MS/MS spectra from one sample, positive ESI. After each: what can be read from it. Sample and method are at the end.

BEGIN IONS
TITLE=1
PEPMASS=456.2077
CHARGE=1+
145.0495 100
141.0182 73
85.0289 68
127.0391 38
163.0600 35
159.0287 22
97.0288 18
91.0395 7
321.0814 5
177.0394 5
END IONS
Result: Ion C18H34NO12+, likely [M+NH4]+ of C18H30O12; structure open. Class: Fatty Acyls. Confidence 0.99. Retention time: 233 s.
Fragment ions: 85.0289 = C4H5O2+; 91.0395 = C3H7O3+; 97.0288 = C5H5O2+; 127.0391 = C6H7O3+; 141.0182 = C6H5O4+; 145.0495 = C6H9O4+; 159.0287 = C6H7O5+; 163.0600 = C6H11O5+; 177.0394 = C6H9O6+

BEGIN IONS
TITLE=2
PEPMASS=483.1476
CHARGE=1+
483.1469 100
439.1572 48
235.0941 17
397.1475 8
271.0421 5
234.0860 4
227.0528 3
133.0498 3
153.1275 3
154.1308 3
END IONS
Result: Ion C20H28NaO12+, likely [M+Na]+ of C20H28O12; structure open. Confidence 0.95. Retention time: 234 s.
Ranked candidates for C20H28O12 [M+Na]+: 0.15 COc1cc(CCCO)cc(OC)c1OC1OC(COC(=O)CC(=O)O)C(O)C(O)C1O (in silico); 0.85 something else
Fragment ions: 133.0498 = C5H9O4+; 153.1275 = C10H17O+; 227.0528 = C8H12NaO6+; 235.0941 = C11H16NaO4+; 271.0421 = C9H12NaO8+; 397.1475 = C17H26NaO9+; 439.1572 = C19H28NaO10+; 483.1469 = precursor

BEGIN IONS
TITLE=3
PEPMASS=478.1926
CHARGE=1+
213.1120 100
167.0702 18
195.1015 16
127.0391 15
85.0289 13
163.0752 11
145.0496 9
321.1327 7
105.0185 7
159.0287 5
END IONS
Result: Ion C20H32NO12+, likely [M+NH4]+ of C20H28O12; structure open. Confidence 0.99. Retention time: 236 s.
Ranked candidates for C20H28O12 [M+NH4]+: 0.13 COc1cc(CCCO)cc(OC)c1OC1OC(COC(=O)CC(=O)O)C(O)C(O)C1O (in silico); 0.87 something else
Fragment ions: 85.0289 = C4H5O2+; 105.0185 = C3H5O4+; 127.0391 = C6H7O3+; 145.0496 = C6H9O4+; 159.0287 = C6H7O5+; 163.0752 = C10H11O2+; 167.0702 = C9H11O3+; 195.1015 = C11H15O3+; 213.1120 = C11H17O4+; 321.1327 = C17H21O6+

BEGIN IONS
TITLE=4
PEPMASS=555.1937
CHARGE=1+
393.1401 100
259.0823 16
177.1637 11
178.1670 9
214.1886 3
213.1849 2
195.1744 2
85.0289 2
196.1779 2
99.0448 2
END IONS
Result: No annotation. Retention time: 237 s.

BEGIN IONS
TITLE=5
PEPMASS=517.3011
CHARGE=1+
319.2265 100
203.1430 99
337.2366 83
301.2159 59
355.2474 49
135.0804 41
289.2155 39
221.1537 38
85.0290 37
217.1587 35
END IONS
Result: Ion C26H45O10+, likely [M+H]+ of C26H44O10; structure open. Class: Prenol lipids. Confidence 0.95. Retention time: 244 s.
Fragment ions: 85.0290 = C4H5O2+; 135.0804 = C9H11O+; 203.1430 = C14H19O+; 217.1587 = C15H21O+; 221.1537 = C14H21O2+; 289.2155 = C19H29O2+; 319.2265 = C20H31O3+; 337.2366 = C20H33O4+; 355.2474 = C20H35O5+

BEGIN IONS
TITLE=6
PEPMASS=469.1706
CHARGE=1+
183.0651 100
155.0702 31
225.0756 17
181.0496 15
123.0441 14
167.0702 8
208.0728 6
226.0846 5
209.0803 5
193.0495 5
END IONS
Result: The ion is C22H29O11+. Confidence 0.98. Retention time: 245 s.
Fragment ions: 123.0441 = C7H7O2+; 155.0702 = C8H11O3+; 167.0702 = C9H11O3+; 181.0496 = C9H9O4+; 183.0651 = C9H11O4+; 193.0495 = C10H9O4+; 209.0803 = C11H13O4+; 225.0756 = C11H13O5+

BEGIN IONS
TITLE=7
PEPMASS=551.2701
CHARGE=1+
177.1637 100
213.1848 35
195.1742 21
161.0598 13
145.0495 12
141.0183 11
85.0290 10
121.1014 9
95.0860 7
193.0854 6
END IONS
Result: The ion is C25H43O13+. Confidence 0.99. Retention time: 257 s.
Fragment ions: 85.0290 = C4H5O2+; 95.0860 = C7H11+; 121.1014 = C9H13+; 141.0183 = C6H5O4+; 145.0495 = C6H9O4+; 161.0598 = C10H9O2+; 177.1637 = C13H21+; 193.0854 = C11H13O3+; 195.1742 = C13H23O+; 213.1848 = C13H25O2+

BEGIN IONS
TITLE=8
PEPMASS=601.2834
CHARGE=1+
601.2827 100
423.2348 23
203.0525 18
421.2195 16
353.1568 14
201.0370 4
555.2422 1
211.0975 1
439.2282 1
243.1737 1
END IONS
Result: Ion C27H46NaO13+, likely [M+Na]+ of C27H46O13; structure open. Class: Prenol lipids. Confidence 0.97. Retention time: 258 s.
Fragment ions: 201.0370 = C6H10NaO6+; 203.0525 = C6H12NaO6+; 353.1568 = C16H26NaO7+; 421.2195 = C21H34NaO7+; 423.2348 = C21H36NaO7+; 601.2827 = precursor

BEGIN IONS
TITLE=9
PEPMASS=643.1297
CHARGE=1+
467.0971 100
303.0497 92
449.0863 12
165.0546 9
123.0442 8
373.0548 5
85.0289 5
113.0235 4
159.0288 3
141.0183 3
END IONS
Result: Ion C30H27O16+, likely [M+H]+ of C30H26O16; structure open. Confidence 0.99. Retention time: 260 s.
Fragment ions: 85.0289 = C4H5O2+; 123.0442 = C7H7O2+; 165.0546 = C9H9O3+; 303.0497 = C15H11O7+; 373.0548 = C18H13O9+; 449.0863 = C24H17O9+; 467.0971 = C24H19O10+

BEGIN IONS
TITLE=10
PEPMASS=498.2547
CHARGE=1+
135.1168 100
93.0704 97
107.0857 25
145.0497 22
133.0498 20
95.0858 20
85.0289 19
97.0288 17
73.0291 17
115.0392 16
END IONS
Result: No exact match. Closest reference: [(1S,5R)-6,6-Dimethylbicyclo[3.1.1]hept-2-en-2-yl]methyl 6-O-alpha-L-arabinopyranosyl-beta-D-glucopyranoside, CC1(C)C2CC=C(COC3OC(COC4OCC(O)C(O)C4O)C(O)C(O)C3O)C1C2 ([M+NH4]+ 464.2490), shifted by +34.0055 (+H2O2). Likely C21H36O12, observed as [M+NH4]+. The scaffold is a hypothesis. Retention time: 261 s.
Fragment ions: 73.0291 = C3H5O2+; 85.0289 = C4H5O2+; 93.0704 = C7H9+; 97.0288 = C5H5O2+; 107.0857 = C8H11+; 115.0392 = C5H7O3+; 133.0498 = C5H9O4+; 135.1168 = C10H15+; 145.0497 = C6H9O4+

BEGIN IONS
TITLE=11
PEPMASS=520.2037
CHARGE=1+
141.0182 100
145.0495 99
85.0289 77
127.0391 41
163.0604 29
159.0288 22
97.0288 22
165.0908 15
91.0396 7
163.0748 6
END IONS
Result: Level 3: related to the [M+NH4]+ ion of 2-(hydroxymethyl)-6-[[3,4,5-trihydroxy-6-(4-prop-2-enylphenoxy)oxan-2-yl]methoxy]oxane-3,4,5-triol, C=CCc1ccc(OC2OC(COC3OC(CO)C(O)C(O)C3O)C(O)C(O)C2O)cc1, with +CO2 (+43.9898 Da). Ion C22H34NO13+, neutral C22H30O13. The formula is firmer than the structure. Retention time: 263 s.
Fragment ions: 85.0289 = C4H5O2+; 91.0396 = C3H7O3+; 97.0288 = C5H5O2+; 127.0391 = C6H7O3+; 141.0182 = C6H5O4+; 145.0495 = C6H9O4+; 159.0288 = C6H7O5+; 163.0604 = C6H11O5+

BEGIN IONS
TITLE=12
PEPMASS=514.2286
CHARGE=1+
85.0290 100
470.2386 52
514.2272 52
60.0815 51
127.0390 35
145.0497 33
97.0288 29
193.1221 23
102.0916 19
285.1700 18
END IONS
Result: The ion is C24H36NO11+. Confidence 0.97. Retention time: 268 s.
Fragment ions: 60.0815 = C3H10N+; 85.0290 = C4H5O2+; 97.0288 = C5H5O2+; 102.0916 = C5H12NO+; 127.0390 = C6H7O3+; 145.0497 = C6H9O4+; 193.1221 = C12H17O2+; 285.1700 = C15H25O5+; 470.2386 = C23H36NO9+; 514.2272 = precursor

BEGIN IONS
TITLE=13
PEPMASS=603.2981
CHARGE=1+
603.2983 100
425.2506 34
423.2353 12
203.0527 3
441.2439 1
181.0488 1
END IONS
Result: Ion C27H48NaO13+, likely [M+Na]+ of C27H48O13; structure open. Confidence 0.98. Retention time: 270 s.
Ranked candidates for C27H48O13 [M+Na]+: 0.13 C=CC(C)(CCC=C(C)CCC(OC1OC(CO)C(O)C(O)C1O)C(C)(C)O)OC1OC(CO)C(O)C(O)C1O (in silico); 0.05 C=CC(C)(CCC=C(C)CCC(O)C(C)(C)OC1OC(CO)C(O)C(O)C1O)OC1OC(CO)C(O)C(O)C1O (in silico); 0.82 something else
Fragment ions: 203.0527 = C6H12NaO6+; 423.2353 = C21H36NaO7+; 425.2506 = C21H38NaO7+; 603.2983 = precursor

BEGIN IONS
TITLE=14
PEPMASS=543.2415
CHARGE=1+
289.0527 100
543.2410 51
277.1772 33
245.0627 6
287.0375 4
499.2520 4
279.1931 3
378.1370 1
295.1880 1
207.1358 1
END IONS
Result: Ion C24H40NaO12+, likely [M+Na]+ of C24H40O12; structure open. Confidence 0.94. Retention time: 271 s.
Fragment ions: 245.0627 = C8H14NaO7+; 277.1772 = C15H26NaO3+; 287.0375 = C9H12NaO9+; 289.0527 = C9H14NaO9+; 543.2410 = precursor

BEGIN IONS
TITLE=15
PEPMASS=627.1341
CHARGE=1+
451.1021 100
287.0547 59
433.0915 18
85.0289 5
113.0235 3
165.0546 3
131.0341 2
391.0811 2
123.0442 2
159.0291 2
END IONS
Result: Ion C30H27O15+, likely [M+H]+ of C30H26O15; structure open. Confidence 0.99. Retention time: 271 s.
Fragment ions: 85.0289 = C4H5O2+; 287.0547 = C15H11O6+; 433.0915 = C24H17O8+; 451.1021 = C24H19O9+

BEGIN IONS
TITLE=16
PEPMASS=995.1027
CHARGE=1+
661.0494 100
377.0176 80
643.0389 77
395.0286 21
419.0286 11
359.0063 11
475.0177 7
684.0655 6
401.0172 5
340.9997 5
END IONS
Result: Unassigned. Retention time: 273 s.

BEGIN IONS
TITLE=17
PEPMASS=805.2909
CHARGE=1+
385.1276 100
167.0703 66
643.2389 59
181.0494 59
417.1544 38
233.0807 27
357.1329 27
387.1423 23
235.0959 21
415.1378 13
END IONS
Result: The ion is C39H49O18+. Class: Lignan glycosides. Confidence 0.94. Retention time: 273 s.
Fragment ions: 167.0703 = C9H11O3+; 181.0494 = C9H9O4+; 233.0807 = C13H13O4+; 235.0959 = C13H15O4+; 357.1329 = C20H21O6+; 385.1276 = C21H21O7+; 387.1423 = C21H23O7+; 415.1378 = C22H23O8+; 417.1544 = C22H25O8+; 643.2389 = C33H39O13+

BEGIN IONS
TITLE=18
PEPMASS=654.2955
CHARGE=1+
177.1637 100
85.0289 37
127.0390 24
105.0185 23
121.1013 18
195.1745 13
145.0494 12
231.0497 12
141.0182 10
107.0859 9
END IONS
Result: Ion C28H48NO16+, likely [M+NH4]+ of C28H44O16; structure open. Confidence 0.97. Retention time: 277 s.
Fragment ions: 85.0289 = C4H5O2+; 105.0185 = C3H5O4+; 107.0859 = C8H11+; 121.1013 = C9H13+; 127.0390 = C6H7O3+; 141.0182 = C6H5O4+; 145.0494 = C6H9O4+; 177.1637 = C13H21+; 195.1745 = C13H23O+; 231.0497 = C9H11O7+

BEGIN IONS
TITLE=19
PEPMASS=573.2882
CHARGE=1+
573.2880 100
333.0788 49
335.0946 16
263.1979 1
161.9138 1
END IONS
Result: Ion C26H46NaO12+, likely [M+Na]+ of C26H46O12; structure open. Confidence 0.97. Retention time: 280 s.
Fragment ions: 333.0788 = C11H18NaO10+; 335.0946 = C11H20NaO10+; 573.2880 = precursor

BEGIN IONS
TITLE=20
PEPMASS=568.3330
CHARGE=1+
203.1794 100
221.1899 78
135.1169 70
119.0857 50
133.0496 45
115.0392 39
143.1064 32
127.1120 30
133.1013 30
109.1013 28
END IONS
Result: Ion C26H50NO12+, likely [M+NH4]+ of C26H46O12; structure open. Confidence 0.97. Retention time: 280 s.
Fragment ions: 109.1013 = C8H13+; 115.0392 = C5H7O3+; 119.0857 = C9H11+; 127.1120 = C8H15O+; 133.0496 = C5H9O4+; 133.1013 = C10H13+; 135.1169 = C10H15+; 143.1064 = C8H15O2+; 203.1794 = C15H23+; 221.1899 = C15H25O+

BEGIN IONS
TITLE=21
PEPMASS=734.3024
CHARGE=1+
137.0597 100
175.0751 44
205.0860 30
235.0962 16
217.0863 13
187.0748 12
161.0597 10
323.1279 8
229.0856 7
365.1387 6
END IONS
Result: Ion C36H48NO15+, likely [M+NH4]+ of C36H44O15; structure open. Confidence 0.98. Retention time: 285 s.
Fragment ions: 137.0597 = C8H9O2+; 161.0597 = C10H9O2+; 175.0751 = C11H11O2+; 187.0748 = C12H11O2+; 205.0860 = C12H13O3+; 217.0863 = C13H13O3+; 229.0856 = C14H13O3+; 235.0962 = C13H15O4+; 323.1279 = C20H19O4+; 365.1387 = C22H21O5+

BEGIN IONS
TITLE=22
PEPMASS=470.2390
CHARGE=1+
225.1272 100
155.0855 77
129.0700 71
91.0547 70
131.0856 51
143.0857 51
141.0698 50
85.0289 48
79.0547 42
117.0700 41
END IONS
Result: Ion C23H36NO9+, likely [M+NH4]+ of C23H32O9; structure open. Confidence 0.99. Retention time: 287 s.
Fragment ions: 79.0547 = C6H7+; 85.0289 = C4H5O2+; 91.0547 = C7H7+; 117.0700 = C9H9+; 129.0700 = C10H9+; 131.0856 = C10H11+; 141.0698 = C11H9+; 143.0857 = C11H11+; 155.0855 = C12H11+; 225.1272 = C16H17O+

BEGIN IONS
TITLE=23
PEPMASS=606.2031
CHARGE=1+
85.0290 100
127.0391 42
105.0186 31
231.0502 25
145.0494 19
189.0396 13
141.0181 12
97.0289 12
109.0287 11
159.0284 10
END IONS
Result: Ion C25H36NO16+, likely [M+NH4]+ of C25H32O16; structure open. Class: Organooxygen compounds. Confidence 0.95. Retention time: 287 s.
Fragment ions: 85.0290 = C4H5O2+; 97.0289 = C5H5O2+; 105.0186 = C3H5O4+; 109.0287 = C6H5O2+; 127.0391 = C6H7O3+; 141.0181 = C6H5O4+; 145.0494 = C6H9O4+; 159.0284 = C6H7O5+; 189.0396 = C7H9O6+; 231.0502 = C9H11O7+

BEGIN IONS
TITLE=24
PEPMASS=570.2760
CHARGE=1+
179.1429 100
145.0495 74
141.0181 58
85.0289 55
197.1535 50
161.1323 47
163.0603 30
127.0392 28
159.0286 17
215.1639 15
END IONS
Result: Ion C24H44NO14+, likely [M+NH4]+ of C24H40O14; structure open. Confidence 1.00. Retention time: 295 s.
Fragment ions: 85.0289 = C4H5O2+; 127.0392 = C6H7O3+; 141.0181 = C6H5O4+; 145.0495 = C6H9O4+; 159.0286 = C6H7O5+; 161.1323 = C12H17+; 163.0603 = C6H11O5+; 179.1429 = C12H19O+; 197.1535 = C12H21O2+; 215.1639 = C12H23O3+

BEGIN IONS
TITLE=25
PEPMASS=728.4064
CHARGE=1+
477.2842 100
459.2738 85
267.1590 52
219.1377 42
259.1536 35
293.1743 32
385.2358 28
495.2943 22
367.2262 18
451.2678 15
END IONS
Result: Unknown. Retention time: 295 s.

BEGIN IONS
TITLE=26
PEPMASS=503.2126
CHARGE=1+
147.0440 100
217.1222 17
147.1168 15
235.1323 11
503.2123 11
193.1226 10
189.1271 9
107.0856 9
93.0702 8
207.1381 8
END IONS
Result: Tentative composition C23H35O12+. Confidence 0.60. Retention time: 296 s.
Fragment ions: 93.0702 = C7H9+; 107.0856 = C8H11+; 147.0440 = C9H7O2+; 147.1168 = C11H15+; 189.1271 = C13H17O+; 193.1226 = C12H17O2+; 207.1381 = C13H19O2+; 217.1222 = C14H17O2+; 235.1323 = C14H19O3+; 503.2123 = precursor

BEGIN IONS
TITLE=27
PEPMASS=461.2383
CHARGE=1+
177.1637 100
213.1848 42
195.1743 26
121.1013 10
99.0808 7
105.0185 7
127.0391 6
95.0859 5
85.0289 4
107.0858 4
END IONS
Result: The ion is C22H37O10+. Confidence 1.00. Retention time: 298 s.
Fragment ions: 85.0289 = C4H5O2+; 95.0859 = C7H11+; 99.0808 = C6H11O+; 105.0185 = C3H5O4+; 107.0858 = C8H11+; 121.1013 = C9H13+; 127.0391 = C6H7O3+; 177.1637 = C13H21+; 195.1743 = C13H23O+; 213.1848 = C13H25O2+

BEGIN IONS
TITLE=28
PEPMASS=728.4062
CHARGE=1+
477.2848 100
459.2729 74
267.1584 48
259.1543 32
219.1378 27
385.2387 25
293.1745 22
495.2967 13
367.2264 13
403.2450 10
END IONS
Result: Unassigned. Retention time: 301 s.

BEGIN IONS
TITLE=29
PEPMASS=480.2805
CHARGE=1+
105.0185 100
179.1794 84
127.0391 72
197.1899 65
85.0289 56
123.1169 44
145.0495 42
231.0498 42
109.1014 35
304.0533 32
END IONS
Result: Ion C22H42NO10+, likely [M+NH4]+ of C22H38O10; structure open. Confidence 0.98. Retention time: 302 s.
Fragment ions: 85.0289 = C4H5O2+; 105.0185 = C3H5O4+; 109.1014 = C8H13+; 123.1169 = C9H15+; 127.0391 = C6H7O3+; 145.0495 = C6H9O4+; 179.1794 = C13H23+; 197.1899 = C13H25O+; 231.0498 = C9H11O7+

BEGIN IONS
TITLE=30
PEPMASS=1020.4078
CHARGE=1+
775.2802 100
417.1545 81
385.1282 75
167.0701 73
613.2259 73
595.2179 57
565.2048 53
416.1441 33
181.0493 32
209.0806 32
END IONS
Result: The ion is C49H66NO22+. Confidence 0.99. Retention time: 303 s.
Fragment ions: 167.0701 = C9H11O3+; 181.0493 = C9H9O4+; 209.0806 = C11H13O4+; 385.1282 = C21H21O7+; 416.1441 = C32H18N+; 417.1545 = C22H25O8+; 565.2048 = C31H33O10+; 595.2179 = C32H35O11+; 613.2259 = C32H37O12+; 775.2802 = C38H47O17+

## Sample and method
Source: Symphyotrichum dumosum
MS platform: Orbitrap Fusion
Study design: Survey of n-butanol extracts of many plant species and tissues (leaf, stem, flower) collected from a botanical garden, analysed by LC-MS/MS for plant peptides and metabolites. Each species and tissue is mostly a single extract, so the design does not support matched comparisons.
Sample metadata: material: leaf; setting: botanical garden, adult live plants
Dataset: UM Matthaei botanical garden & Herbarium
